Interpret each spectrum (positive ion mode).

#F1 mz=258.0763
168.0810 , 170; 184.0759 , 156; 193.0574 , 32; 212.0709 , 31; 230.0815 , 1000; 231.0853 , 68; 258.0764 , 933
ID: Composition C14H12NO4+; not identified further. (p = 1.00). tR 3.0 min.
Peak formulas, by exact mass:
- 258.0764: C14H12NO4+ precursor
- 230.0815: C13H12NO3+ (CO lost)
- 184.0759: C12H10NO+ (C2H2O3 lost)
- 168.0810: C12H10N+ (C2H2O4 lost)

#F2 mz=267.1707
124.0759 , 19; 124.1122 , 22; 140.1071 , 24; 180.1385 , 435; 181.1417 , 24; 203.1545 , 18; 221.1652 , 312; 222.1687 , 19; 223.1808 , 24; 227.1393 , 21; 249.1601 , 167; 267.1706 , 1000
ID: Composition C14H23N2O3+; not identified further. (p = 0.99). tR 2.3 min.
Peak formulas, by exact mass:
- 267.1706: C14H23N2O3+ precursor
- 249.1601: C14H21N2O2+ (H2O lost)
- 227.1393: C11H19N2O3+ (C3H4 lost)
- 223.1808: C13H23N2O+ (CO2 lost)
- 221.1652: C13H21N2O+ (CH2O2 lost)
- 203.1545: C13H19N2+ (CH2O2 + H2O lost)
- 180.1385: C11H18NO+ (C3H5NO2 lost)
- 140.1071: C8H14NO+
- 124.1122: C8H14N+
- 124.0759: C7H10NO+

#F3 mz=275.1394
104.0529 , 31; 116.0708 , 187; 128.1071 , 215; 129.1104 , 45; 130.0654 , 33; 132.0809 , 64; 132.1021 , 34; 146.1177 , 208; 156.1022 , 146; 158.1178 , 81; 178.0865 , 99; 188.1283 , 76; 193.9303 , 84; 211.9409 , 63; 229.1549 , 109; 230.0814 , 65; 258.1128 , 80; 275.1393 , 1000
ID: Tentative composition C15H19N2O3+. (p = 0.56). tR 2.2 min.
Peak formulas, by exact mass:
- 275.1393: C15H19N2O3+ precursor
- 258.1128: C15H16NO3+ (NH3 lost)
- 230.0814: C13H12NO3+ (C2H7N lost)
- 178.0865: C10H12NO2+ (C5H7NO lost)
- 156.1022: C8H14NO2+
- 132.1021: C6H14NO2+
- 132.0809: C9H10N+
- 130.0654: C9H8N+
- 128.1071: C7H14NO+
- 116.0708: C5H10NO2+

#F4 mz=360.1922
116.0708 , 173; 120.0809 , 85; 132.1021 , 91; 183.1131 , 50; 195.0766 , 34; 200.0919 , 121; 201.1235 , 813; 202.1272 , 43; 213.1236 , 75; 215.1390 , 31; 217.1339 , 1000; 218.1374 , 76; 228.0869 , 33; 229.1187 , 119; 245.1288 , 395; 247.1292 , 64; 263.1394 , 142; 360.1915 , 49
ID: C19H26N3O4+; most likely C19H25N3O4 as [M+H]+. No structure assigned. (p = 0.95). tR 2.8 min.
Structure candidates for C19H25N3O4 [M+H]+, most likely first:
- Pro-Phe-Pro, O=C(NC(Cc1ccccc1)C(=O)N1CCCC1C(=O)O)C1CCCN1 (0.46)
- Phe-Pro-Pro, NC(Cc1ccccc1)C(=O)N1CCCC1C(=O)N1CCCC1C(=O)O (0.19)
- something else (0.35)
Peak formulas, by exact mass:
- 360.1915: C19H26N3O4+ precursor
- 263.1394: C14H19N2O3+ (C5H7NO lost)
- 245.1288: C14H17N2O2+
- 229.1187: C10H17N2O4+
- 217.1339: C13H17N2O+
- 213.1236: C10H17N2O3+
- 201.1235: C9H17N2O3+
- 200.0919: C9H14NO4+
- 183.1131: C9H15N2O2+
- 132.1021: C6H14NO2+
- 116.0708: C5H10NO2+

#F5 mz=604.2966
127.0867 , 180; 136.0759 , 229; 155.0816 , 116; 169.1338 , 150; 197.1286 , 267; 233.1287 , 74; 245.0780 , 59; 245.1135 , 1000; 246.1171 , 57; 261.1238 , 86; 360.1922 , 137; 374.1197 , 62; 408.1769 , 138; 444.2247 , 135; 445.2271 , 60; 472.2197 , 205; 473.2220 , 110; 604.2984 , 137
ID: C29H42N5O9+; most likely C29H41N5O9 as [M+H]+. No structure assigned. Class: Polypeptides. (p = 0.95). tR 2.1 min.
Structure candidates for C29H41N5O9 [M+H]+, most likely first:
- CC(C)C(N)C(=O)N1CCCC1C(=O)NC(Cc1ccc(O)cc1)C(=O)N1CCCC1C(=O)NC(CCC(=O)O)C(=O)O (in silico) (0.22)
- something else (0.78)
Peak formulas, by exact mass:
- 604.2984: C29H42N5O9+ precursor
- 472.2197: C23H30N5O6+
- 408.1769: C19H26N3O7+
- 374.1197: C14H20N3O9+
- 360.1922: C19H26N3O4+
- 261.1238: C14H17N2O3+
- 245.1135: C10H17N2O5+
- 245.0780: C9H13N2O6+
- 233.1287: C13H17N2O2+
- 197.1286: C10H17N2O2+
- 169.1338: C9H17N2O+
- 155.0816: C7H11N2O2+
- 136.0759: C8H10NO+
- 127.0867: C6H11N2O+

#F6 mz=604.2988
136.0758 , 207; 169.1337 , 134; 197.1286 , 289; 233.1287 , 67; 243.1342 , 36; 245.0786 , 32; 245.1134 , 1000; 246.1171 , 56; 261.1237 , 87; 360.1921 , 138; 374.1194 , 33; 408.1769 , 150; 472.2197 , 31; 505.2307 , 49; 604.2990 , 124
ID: C29H42N5O9+; most likely C29H41N5O9 as [M+H]+. No structure assigned. Class: Polypeptides. (p = 1.00). tR 2.1 min.
Structure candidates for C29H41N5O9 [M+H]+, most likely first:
- CC(C)C(N)C(=O)N1CCCC1C(=O)NC(Cc1ccc(O)cc1)C(=O)N1CCCC1C(=O)NC(CCC(=O)O)C(=O)O (in silico) (0.22)
- something else (0.78)
Peak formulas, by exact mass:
- 604.2990: C29H42N5O9+ precursor
- 505.2307: C24H33N4O8+ (C5H9NO lost)
- 408.1769: C19H26N3O7+
- 360.1921: C19H26N3O4+
- 261.1237: C14H17N2O3+
- 245.1134: C10H17N2O5+
- 233.1287: C13H17N2O2+
- 197.1286: C10H17N2O2+
- 169.1337: C9H17N2O+
- 136.0758: C8H10NO+

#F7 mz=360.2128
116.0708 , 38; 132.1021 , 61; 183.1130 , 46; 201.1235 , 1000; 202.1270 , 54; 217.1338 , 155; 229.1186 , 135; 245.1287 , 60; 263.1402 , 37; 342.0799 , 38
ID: C16H30N3O6+; most likely C16H29N3O6 as [M+H]+. No structure assigned. (p = 0.99). tR 2.9 min.
Peak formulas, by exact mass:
- 245.1287: C14H17N2O2+
- 229.1186: C10H17N2O4+
- 217.1338: C13H17N2O+
- 201.1235: C9H17N2O3+
- 183.1130: C9H15N2O2+
- 132.1021: C6H14NO2+

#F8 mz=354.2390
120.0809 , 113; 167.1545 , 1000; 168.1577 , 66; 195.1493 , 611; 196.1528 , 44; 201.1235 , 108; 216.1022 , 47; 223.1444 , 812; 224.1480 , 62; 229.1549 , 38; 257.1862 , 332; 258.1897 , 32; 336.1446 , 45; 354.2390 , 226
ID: C18H32N3O4+; most likely C18H31N3O4 as [M+H]+. No structure assigned. Class: Carboxylic acids and derivatives. (p = 0.92). tR 3.0 min.
Peak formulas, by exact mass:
- 354.2390: C18H32N3O4+ precursor
- 257.1862: C13H25N2O3+ (C5H7NO lost)
- 223.1444: C12H19N2O2+
- 201.1235: C9H17N2O3+
- 195.1493: C11H19N2O+
- 167.1545: C10H19N2+

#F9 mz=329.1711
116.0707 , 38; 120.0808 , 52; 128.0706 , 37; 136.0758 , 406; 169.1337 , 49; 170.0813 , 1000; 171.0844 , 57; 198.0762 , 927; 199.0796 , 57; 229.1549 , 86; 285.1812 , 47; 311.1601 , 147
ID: C15H25N2O6+; most likely C15H24N2O6 as [M+H]+. No structure assigned. Class: Carboxylic acids and derivatives. (p = 0.99). tR 2.8 min.
Peak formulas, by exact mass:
- 311.1601: C15H23N2O5+ (H2O lost)
- 285.1812: C14H25N2O4+ (CO2 lost)
- 229.1549: C11H21N2O3+
- 198.0762: C9H12NO4+
- 170.0813: C8H12NO3+
- 169.1337: C9H17N2O+
- 136.0758: C8H10NO+

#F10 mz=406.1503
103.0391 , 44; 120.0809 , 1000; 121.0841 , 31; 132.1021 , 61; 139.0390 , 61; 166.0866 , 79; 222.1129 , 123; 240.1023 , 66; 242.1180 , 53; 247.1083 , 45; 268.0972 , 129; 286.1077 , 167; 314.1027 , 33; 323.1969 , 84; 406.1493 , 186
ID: Composition C20H24NO8+; not identified further. (p = 0.91). tR 3.0 min.
Peak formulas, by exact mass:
- 406.1493: C20H24NO8+ precursor
- 286.1077: C16H16NO4+
- 268.0972: C16H14NO3+
- 242.1180: C15H16NO2+
- 240.1023: C15H14NO2+
- 222.1129: C12H16NO3+
- 166.0866: C9H12NO2+
- 139.0390: C7H7O3+
- 132.1021: C6H14NO2+
- 103.0391: C4H7O3+

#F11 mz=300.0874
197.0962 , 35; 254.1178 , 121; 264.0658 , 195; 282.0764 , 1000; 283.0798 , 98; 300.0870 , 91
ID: Tentative composition C16H14NO5+. (p = 0.70). tR 2.5 min.
Peak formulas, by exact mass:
- 300.0870: C16H14NO5+ precursor
- 282.0764: C16H12NO4+ (H2O lost)
- 264.0658: C16H10NO3+ (2 H2O lost)

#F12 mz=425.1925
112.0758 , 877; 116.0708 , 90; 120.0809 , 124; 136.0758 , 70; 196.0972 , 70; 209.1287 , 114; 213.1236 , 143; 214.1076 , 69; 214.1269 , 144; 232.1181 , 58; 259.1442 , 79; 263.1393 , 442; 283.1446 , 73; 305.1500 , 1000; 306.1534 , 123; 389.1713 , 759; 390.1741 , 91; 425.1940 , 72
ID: C20H29N2O8+; most likely C20H28N2O8 as [M+H]+. No structure assigned. Class: Carboxylic acids and derivatives. (p = 0.97). tR 2.9 min.
Peak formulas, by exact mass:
- 425.1940: C20H29N2O8+ precursor
- 389.1713: C20H25N2O6+ (2 H2O lost)
- 305.1500: C16H21N2O4+
- 283.1446: C17H19N2O2+
- 263.1393: C14H19N2O3+
- 259.1442: C15H19N2O2+
- 232.1181: C10H18NO5+
- 214.1076: C10H16NO4+
- 213.1236: C10H17N2O3+
- 209.1287: C11H17N2O2+
- 196.0972: C10H14NO3+
- 136.0758: C8H10NO+
- 116.0708: C5H10NO2+
- 112.0758: C6H10NO+

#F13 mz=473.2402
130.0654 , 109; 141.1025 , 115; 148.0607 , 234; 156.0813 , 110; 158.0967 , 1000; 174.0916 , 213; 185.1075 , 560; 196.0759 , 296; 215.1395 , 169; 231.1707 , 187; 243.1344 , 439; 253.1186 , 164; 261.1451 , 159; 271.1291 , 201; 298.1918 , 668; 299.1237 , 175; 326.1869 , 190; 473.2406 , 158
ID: C24H33N4O6+; most likely C24H32N4O6 as [M+H]+. No structure assigned. (p = 0.95). tR 2.9 min.
Peak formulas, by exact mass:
- 473.2406: C24H33N4O6+ precursor
- 326.1869: C19H24N3O2+
- 299.1237: C13H19N2O6+
- 298.1918: C18H24N3O+
- 271.1291: C12H19N2O5+
- 261.1451: C11H21N2O5+
- 253.1186: C12H17N2O4+
- 243.1344: C11H19N2O4+
- 231.1707: C11H23N2O3+
- 215.1395: C10H19N2O3+
- 196.0759: C13H10NO+
- 185.1075: C12H13N2+
- 174.0916: C11H12NO+
- 158.0967: C11H12N+
- 156.0813: C11H10N+
- 148.0607: C5H10NO4+
- 141.1025: C7H13N2O+
- 130.0654: C9H8N+

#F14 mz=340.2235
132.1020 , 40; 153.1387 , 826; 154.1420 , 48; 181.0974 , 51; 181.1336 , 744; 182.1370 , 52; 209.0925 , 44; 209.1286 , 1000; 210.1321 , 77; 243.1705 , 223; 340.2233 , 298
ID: C17H30N3O4+; most likely C17H29N3O4 as [M+H]+. No structure assigned. (p = 0.98). tR 2.4 min.
Peak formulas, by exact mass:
- 340.2233: C17H30N3O4+ precursor
- 243.1705: C12H23N2O3+ (C5H7NO lost)
- 209.1286: C11H17N2O2+
- 209.0925: C10H13N2O3+
- 181.1336: C10H17N2O+
- 181.0974: C9H13N2O2+
- 153.1387: C9H17N2+

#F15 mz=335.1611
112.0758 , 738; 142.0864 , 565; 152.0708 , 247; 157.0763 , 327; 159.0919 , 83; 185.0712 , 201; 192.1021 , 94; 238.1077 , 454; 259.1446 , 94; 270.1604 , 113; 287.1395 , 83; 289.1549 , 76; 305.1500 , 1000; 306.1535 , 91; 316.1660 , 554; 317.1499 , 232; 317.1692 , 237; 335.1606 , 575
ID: C17H23N2O5+; most likely C17H22N2O5 as [M+H]+. No structure assigned. Class: Carboxylic acids and derivatives. (p = 0.98). tR 2.4 min.
Peak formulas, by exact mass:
- 335.1606: C17H23N2O5+ precursor
- 317.1499: C17H21N2O4+ (H2O lost)
- 305.1500: C16H21N2O4+ (CH2O lost)
- 289.1549: C16H21N2O3+ (CH2O2 lost)
- 287.1395: C16H19N2O3+ (CH4O2 lost)
- 259.1446: C15H19N2O2+ (C2H4O3 lost)
- 238.1077: C12H16NO4+ (C5H7NO lost)
- 192.1021: C11H14NO2+
- 185.0712: C11H9N2O+
- 159.0919: C10H11N2+
- 157.0763: C10H9N2+
- 152.0708: C8H10NO2+
- 142.0864: C7H12NO2+
- 112.0758: C6H10NO+

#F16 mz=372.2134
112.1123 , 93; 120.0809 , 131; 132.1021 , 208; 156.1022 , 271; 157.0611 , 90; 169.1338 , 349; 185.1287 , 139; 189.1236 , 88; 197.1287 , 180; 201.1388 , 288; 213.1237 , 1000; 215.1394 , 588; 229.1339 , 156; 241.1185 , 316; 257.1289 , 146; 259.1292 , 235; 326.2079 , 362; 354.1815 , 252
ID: C17H30N3O6+; most likely C17H29N3O6 as [M+H]+. No structure assigned. (p = 0.97). tR 3.0 min.
Peak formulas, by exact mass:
- 326.2079: C16H28N3O4+ (CH2O2 lost)
- 259.1292: C11H19N2O5+
- 257.1289: C15H17N2O2+
- 241.1185: C11H17N2O4+
- 229.1339: C14H17N2O+
- 215.1394: C10H19N2O3+
- 213.1237: C10H17N2O3+
- 201.1388: C13H17N2+
- 197.1287: C10H17N2O2+
- 189.1236: C8H17N2O3+
- 185.1287: C9H17N2O2+
- 169.1338: C9H17N2O+
- 157.0611: C6H9N2O3+
- 156.1022: C8H14NO2+
- 132.1021: C6H14NO2+
- 112.1123: C7H14N+

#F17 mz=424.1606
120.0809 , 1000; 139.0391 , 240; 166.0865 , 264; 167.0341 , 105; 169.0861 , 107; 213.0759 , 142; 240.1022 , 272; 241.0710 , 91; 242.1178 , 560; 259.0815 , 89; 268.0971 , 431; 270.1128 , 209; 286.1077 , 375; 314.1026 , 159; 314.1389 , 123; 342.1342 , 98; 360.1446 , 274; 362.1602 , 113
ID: Composition C20H26NO9+; not identified further. Class: Carboxylic acids and derivatives. (p = 1.00). tR 3.1 min.
Peak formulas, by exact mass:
- 362.1602: C19H24NO6+ (CH2O3 lost)
- 360.1446: C19H22NO6+ (CH2O2 + H2O lost)
- 342.1342: C19H20NO5+ (CH6O4 lost)
- 314.1389: C18H20NO4+
- 314.1026: C17H16NO5+
- 286.1077: C16H16NO4+
- 270.1128: C16H16NO3+
- 259.0815: C11H15O7+
- 242.1178: C15H16NO2+
- 241.0710: C11H13O6+
- 240.1022: C15H14NO2+
- 213.0759: C10H13O5+
- 169.0861: C9H13O3+
- 167.0341: C8H7O4+
- 166.0865: C9H12NO2+
- 139.0391: C7H7O3+

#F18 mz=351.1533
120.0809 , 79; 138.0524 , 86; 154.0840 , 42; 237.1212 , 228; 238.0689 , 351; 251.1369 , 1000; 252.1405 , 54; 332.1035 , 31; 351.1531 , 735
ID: C15H24N2NaO6+; most likely C15H24N2O6 as [M+Na]+. No structure assigned. (p = 0.98). tR 2.7 min.
Structure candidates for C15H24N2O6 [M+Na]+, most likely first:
- CC(C)CC(NC(=O)C1CCCN1C(=O)CCC(=O)O)C(=O)O (in silico) (0.07)
- CCC(C)C(NC(=O)C1CCCN1C(=O)CCC(=O)O)C(=O)O (in silico) (0.06)
- something else (0.87)
Peak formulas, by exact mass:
- 351.1531: C15H24N2NaO6+ precursor
- 251.1369: C11H20N2NaO3+
- 238.0689: C9H13NNaO5+
- 237.1212: C10H18N2NaO3+
- 154.0840: C6H13NNaO2+
- 138.0524: C5H9NNaO2+

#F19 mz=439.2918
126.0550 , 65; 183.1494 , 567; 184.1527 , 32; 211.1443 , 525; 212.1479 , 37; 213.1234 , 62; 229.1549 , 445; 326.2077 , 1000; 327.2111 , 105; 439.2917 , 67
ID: C22H39N4O5+; most likely C22H38N4O5 as [M+H]+. No structure assigned. Class: Polypeptides. (p = 1.00). tR 2.8 min.
Structure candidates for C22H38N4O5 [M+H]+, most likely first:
- CC(C)CC(N)C(=O)N1CCCC1C(=O)N1CCCC1C(=O)NC(CC(C)C)C(=O)O (0.09)
- CCC(C)C(N)C(=O)N1CCCC1C(=O)N1CCCC1C(=O)NC(CC(C)C)C(=O)O (in silico) (0.07)
- CCC(C)C(NC(=O)C1CCCN1C(=O)C1CCCN1C(=O)C(N)CC(C)C)C(=O)O (in silico) (0.04)
- CCC(C)C(N)C(=O)N1CCCC1C(=O)N1CCCC1C(=O)NC(C(=O)O)C(C)CC (in silico) (0.04)
- something else (0.76)
Peak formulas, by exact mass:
- 439.2917: C22H39N4O5+ precursor
- 326.2077: C16H28N3O4+
- 229.1549: C11H21N2O3+
- 213.1234: C10H17N2O3+
- 211.1443: C11H19N2O2+
- 183.1494: C10H19N2O+
- 126.0550: C6H8NO2+

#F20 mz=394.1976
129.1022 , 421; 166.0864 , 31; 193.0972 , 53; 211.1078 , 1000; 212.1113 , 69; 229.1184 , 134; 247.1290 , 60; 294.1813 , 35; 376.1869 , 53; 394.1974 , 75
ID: C19H28N3O6+; most likely C19H27N3O6 as [M+H]+. No structure assigned. (p = 1.00). tR 2.0 min.
Structure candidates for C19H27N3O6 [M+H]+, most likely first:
- NCCCCC(NC(=O)CCC(=O)O)C(=O)NC(Cc1ccccc1)C(=O)O (in silico) (0.21)
- something else (0.79)
Peak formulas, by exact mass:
- 394.1974: C19H28N3O6+ precursor
- 376.1869: C19H26N3O5+ (H2O lost)
- 247.1290: C10H19N2O5+
- 229.1184: C10H17N2O4+
- 211.1078: C10H15N2O3+
- 193.0972: C10H13N2O2+
- 129.1022: C6H13N2O+

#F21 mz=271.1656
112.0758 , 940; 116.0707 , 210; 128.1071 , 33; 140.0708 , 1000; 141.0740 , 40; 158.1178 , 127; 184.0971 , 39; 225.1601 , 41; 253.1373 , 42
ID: C13H23N2O4+; most likely C13H22N2O4 as [M+H]+. No structure assigned. Class: Carboxylic acids and derivatives. (p = 0.99). tR 2.9 min.
Peak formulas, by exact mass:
- 225.1601: C12H21N2O2+ (CH2O2 lost)
- 158.1178: C8H16NO2+
- 140.0708: C7H10NO2+
- 116.0707: C5H10NO2+
- 112.0758: C6H10NO+

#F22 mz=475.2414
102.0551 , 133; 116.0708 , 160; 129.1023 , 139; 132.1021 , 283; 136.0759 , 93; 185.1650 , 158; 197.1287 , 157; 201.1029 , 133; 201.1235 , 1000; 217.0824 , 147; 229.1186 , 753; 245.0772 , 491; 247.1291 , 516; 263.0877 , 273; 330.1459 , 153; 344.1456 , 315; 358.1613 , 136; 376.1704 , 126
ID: C20H35N4O9+; most likely C20H34N4O9 as [M+H]+. No structure assigned. (p = 0.95). tR 2.3 min.
Peak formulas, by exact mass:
- 376.1704: C15H26N3O8+ (C5H9NO lost)
- 358.1613: C15H24N3O7+
- 344.1456: C14H22N3O7+
- 330.1459: C17H20N3O4+
- 263.0877: C9H15N2O7+
- 247.1291: C10H19N2O5+
- 245.0772: C9H13N2O6+
- 229.1186: C10H17N2O4+
- 217.0824: C8H13N2O5+
- 201.1235: C9H17N2O3+
- 201.1029: C12H13N2O+
- 197.1287: C10H17N2O2+
- 185.1650: C10H21N2O+
- 136.0759: C8H10NO+
- 132.1021: C6H14NO2+
- 129.1023: C6H13N2O+
- 116.0708: C5H10NO2+
- 102.0551: C4H8NO2+

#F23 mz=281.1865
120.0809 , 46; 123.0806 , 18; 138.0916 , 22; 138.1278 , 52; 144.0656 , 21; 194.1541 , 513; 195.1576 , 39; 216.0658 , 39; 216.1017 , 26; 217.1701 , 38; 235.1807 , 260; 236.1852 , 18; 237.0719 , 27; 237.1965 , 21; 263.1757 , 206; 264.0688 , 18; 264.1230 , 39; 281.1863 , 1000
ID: Composition C15H25N2O3+; not identified further. (p = 0.99). tR 3.0 min.
Peak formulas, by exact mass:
- 281.1863: C15H25N2O3+ precursor
- 263.1757: C15H23N2O2+ (H2O lost)
- 237.1965: C14H25N2O+ (CO2 lost)
- 235.1807: C14H23N2O+ (CH2O2 lost)
- 217.1701: C14H21N2+ (CH2O2 + H2O lost)
- 194.1541: C12H20NO+ (C3H5NO2 lost)
- 144.0656: C6H10NO3+
- 138.1278: C9H16N+
- 138.0916: C8H12NO+

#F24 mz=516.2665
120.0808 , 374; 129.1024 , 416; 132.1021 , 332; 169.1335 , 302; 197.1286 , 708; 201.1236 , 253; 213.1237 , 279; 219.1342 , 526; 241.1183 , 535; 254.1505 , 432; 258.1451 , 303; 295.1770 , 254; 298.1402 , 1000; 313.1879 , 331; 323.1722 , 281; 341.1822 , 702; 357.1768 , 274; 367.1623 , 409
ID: C22H38N5O9+; most likely C22H37N5O9 as [M+H]+. No structure assigned. Class: Carboxylic acids and derivatives. (p = 0.95). tR 2.6 min.
Peak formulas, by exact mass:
- 367.1623: C16H23N4O6+
- 357.1768: C15H25N4O6+
- 323.1722: C15H23N4O4+
- 313.1879: C14H25N4O4+
- 298.1402: C13H20N3O5+
- 295.1770: C14H23N4O3+
- 258.1451: C11H20N3O4+
- 254.1505: C12H20N3O3+
- 241.1183: C11H17N2O4+
- 219.1342: C9H19N2O4+
- 213.1237: C10H17N2O3+
- 201.1236: C9H17N2O3+
- 197.1286: C10H17N2O2+
- 169.1335: C9H17N2O+
- 132.1021: C6H14NO2+
- 129.1024: C6H13N2O+

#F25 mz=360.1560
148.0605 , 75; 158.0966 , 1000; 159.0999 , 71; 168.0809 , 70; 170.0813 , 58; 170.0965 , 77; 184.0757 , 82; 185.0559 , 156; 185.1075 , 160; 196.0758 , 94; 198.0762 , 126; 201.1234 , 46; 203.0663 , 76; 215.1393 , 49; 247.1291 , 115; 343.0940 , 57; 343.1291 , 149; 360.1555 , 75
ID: C18H22N3O5+; most likely C18H21N3O5 as [M+H]+. No structure assigned. (p = 0.97). tR 2.1 min.
Structure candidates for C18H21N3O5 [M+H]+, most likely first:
- CC1NC(C(=O)NC(CCC(=O)O)C(=O)O)Cc2c1[nH]c1ccccc21 (in silico) (0.14)
- something else (0.86)
Peak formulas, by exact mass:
- 360.1555: C18H22N3O5+ precursor
- 343.1291: C18H19N2O5+ (NH3 lost)
- 203.0663: C7H11N2O5+
- 201.1234: C9H17N2O3+
- 198.0762: C9H12NO4+
- 196.0758: C13H10NO+
- 185.1075: C12H13N2+
- 185.0559: C7H9N2O4+
- 184.0757: C12H10NO+
- 170.0965: C12H12N+
- 170.0813: C8H12NO3+
- 168.0809: C12H10N+
- 158.0966: C11H12N+
- 148.0605: C5H10NO4+

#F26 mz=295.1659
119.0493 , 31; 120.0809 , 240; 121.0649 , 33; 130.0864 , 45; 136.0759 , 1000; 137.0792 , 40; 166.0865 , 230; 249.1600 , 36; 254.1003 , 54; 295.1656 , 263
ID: Level 3: C15H22N2O4 | [M+H]+ | H-Tyr-Leu-OH or isomer | CC(C)CC(NC(=O)C(N)Cc1ccc(O)cc1)C(=O)O. tR 2.3 min.
Peak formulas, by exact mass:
- 295.1656: C15H23N2O4+ precursor
- 249.1600: C14H21N2O2+ (CH2O2 lost)
- 166.0865: C9H12NO2+
- 136.0759: C8H10NO+
- 130.0864: C6H12NO2+
- 121.0649: C8H9O+
- 119.0493: C8H7O+

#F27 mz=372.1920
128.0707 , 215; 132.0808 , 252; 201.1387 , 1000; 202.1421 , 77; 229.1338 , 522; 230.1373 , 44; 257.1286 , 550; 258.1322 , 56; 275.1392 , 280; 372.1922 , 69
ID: C20H26N3O4+; most likely C20H25N3O4 as [M+H]+. No structure assigned. Class: Carboxylic acids and derivatives. (p = 0.98). tR 2.8 min.
Peak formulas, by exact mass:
- 372.1922: C20H26N3O4+ precursor
- 275.1392: C15H19N2O3+ (C5H7NO lost)
- 257.1286: C15H17N2O2+
- 229.1338: C14H17N2O+
- 201.1387: C13H17N2+
- 132.0808: C9H10N+
- 128.0707: C6H10NO2+

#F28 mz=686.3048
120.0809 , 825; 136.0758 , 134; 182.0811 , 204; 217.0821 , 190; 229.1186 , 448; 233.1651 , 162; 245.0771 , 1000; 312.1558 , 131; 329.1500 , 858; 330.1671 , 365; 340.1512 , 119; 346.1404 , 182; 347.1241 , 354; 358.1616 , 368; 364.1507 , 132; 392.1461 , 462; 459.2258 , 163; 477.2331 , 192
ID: C33H44N5O11+; most likely C33H43N5O11 as [M+H]+. No structure assigned. (p = 0.98). tR 2.9 min.
Peak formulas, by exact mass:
- 392.1461: C18H22N3O7+
- 364.1507: C17H22N3O6+
- 358.1616: C15H24N3O7+
- 347.1241: C17H19N2O6+
- 346.1404: C17H20N3O5+
- 340.1512: C15H22N3O6+
- 330.1671: C14H24N3O6+
- 329.1500: C18H21N2O4+
- 312.1558: C14H22N3O5+
- 245.0771: C9H13N2O6+
- 233.1651: C14H21N2O+
- 229.1186: C10H17N2O4+
- 217.0821: C8H13N2O5+
- 182.0811: C9H12NO3+
- 136.0758: C8H10NO+

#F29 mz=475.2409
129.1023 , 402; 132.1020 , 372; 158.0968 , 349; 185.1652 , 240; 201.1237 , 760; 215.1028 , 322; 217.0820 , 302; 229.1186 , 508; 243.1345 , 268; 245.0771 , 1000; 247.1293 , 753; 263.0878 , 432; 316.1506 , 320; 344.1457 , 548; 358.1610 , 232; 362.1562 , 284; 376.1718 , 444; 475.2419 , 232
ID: C20H35N4O9+; most likely C20H34N4O9 as [M+H]+. No structure assigned. (p = 0.95). tR 2.1 min.
Peak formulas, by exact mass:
- 475.2419: C20H35N4O9+ precursor
- 376.1718: C15H26N3O8+ (C5H9NO lost)
- 362.1562: C14H24N3O8+
- 358.1610: C15H24N3O7+
- 344.1457: C14H22N3O7+
- 316.1506: C13H22N3O6+
- 263.0878: C9H15N2O7+
- 247.1293: C10H19N2O5+
- 245.0771: C9H13N2O6+
- 243.1345: C11H19N2O4+
- 229.1186: C10H17N2O4+
- 217.0820: C8H13N2O5+
- 215.1028: C9H15N2O4+
- 201.1237: C9H17N2O3+
- 185.1652: C10H21N2O+
- 158.0968: C11H12N+
- 132.1020: C6H14NO2+
- 129.1023: C6H13N2O+

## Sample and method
Source: Lysinibacillus sp. YR326
MS platform: Q Exactive
Method: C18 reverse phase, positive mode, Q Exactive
Medium: R2A
Extract: methanol-water (1:1)
Strain: Lysinibacillus sp. YR326
Material: culture supernatant
Data set: Populus trees 153 microbial isolates
Keywords: Populus tree, Plant-microbiome
